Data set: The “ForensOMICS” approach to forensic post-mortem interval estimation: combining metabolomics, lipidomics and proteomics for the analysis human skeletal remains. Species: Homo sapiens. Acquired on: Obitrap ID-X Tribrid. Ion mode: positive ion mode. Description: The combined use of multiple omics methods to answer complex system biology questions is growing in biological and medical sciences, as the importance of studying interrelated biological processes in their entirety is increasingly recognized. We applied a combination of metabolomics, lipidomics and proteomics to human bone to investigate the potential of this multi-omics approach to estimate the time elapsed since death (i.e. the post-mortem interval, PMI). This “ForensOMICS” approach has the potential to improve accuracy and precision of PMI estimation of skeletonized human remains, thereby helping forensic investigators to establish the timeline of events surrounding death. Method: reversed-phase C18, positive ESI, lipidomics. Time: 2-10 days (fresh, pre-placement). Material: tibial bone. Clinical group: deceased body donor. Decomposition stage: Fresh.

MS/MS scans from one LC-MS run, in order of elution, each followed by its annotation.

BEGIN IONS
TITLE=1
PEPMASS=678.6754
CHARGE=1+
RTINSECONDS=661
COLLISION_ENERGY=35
252.269 7 C17H34N+
264.268 100 C18H34N+
282.279 11 C18H36NO+
292.300 49 C20H38N+
310.310 5 C20H40NO+
642.656 9 C44H84NO+ loss of 2 H2O
660.665 43 C44H86NO2+ loss of H2O
END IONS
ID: Level 3: Cer 44:1;O2 | C44H87NO3 | [M+H]+.

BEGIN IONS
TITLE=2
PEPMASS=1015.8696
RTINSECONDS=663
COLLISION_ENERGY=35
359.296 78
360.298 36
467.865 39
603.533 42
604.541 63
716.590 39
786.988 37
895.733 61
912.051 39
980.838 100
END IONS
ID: No annotation.

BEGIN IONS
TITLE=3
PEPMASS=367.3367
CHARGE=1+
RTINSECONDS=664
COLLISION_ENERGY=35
81.070 58 C6H9+
83.085 44 C6H11+
95.085 42 C7H11+
105.070 35 C8H9+
109.102 29 C8H13+
133.101 41
145.101 70 C11H13+
147.117 28 C11H15+
159.117 100 C12H15+
367.337 98 C27H43+ precursor
END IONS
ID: The ion is C27H43+.

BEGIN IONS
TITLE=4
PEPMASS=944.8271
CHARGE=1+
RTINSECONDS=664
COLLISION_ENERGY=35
261.221 10 C18H29O+
277.216 9 C18H29O2+
599.504 17 C39H67O4+
603.535 30 C39H71O4+
615.498 18 C39H67O5+
617.514 100 C39H69O5+
627.536 7 C41H71O4+
631.565 8 C41H75O4+
909.787 8 C59H105O6+ loss of H2O + NH3
944.822 9 C59H110NO7+ precursor
END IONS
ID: Ion formula probably C59H110NO7+.

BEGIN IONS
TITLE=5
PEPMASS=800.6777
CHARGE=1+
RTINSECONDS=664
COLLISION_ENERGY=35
87.044 16 C4H7O2+
89.059 69
133.086 67
161.132 56 C12H17+
177.112 30
221.138 11
501.395 25 C32H53O4+
527.409 34 C34H55O4+
538.880 10
577.518 100 C37H69O4+
END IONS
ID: Ion formula probably C50H90NO6+.
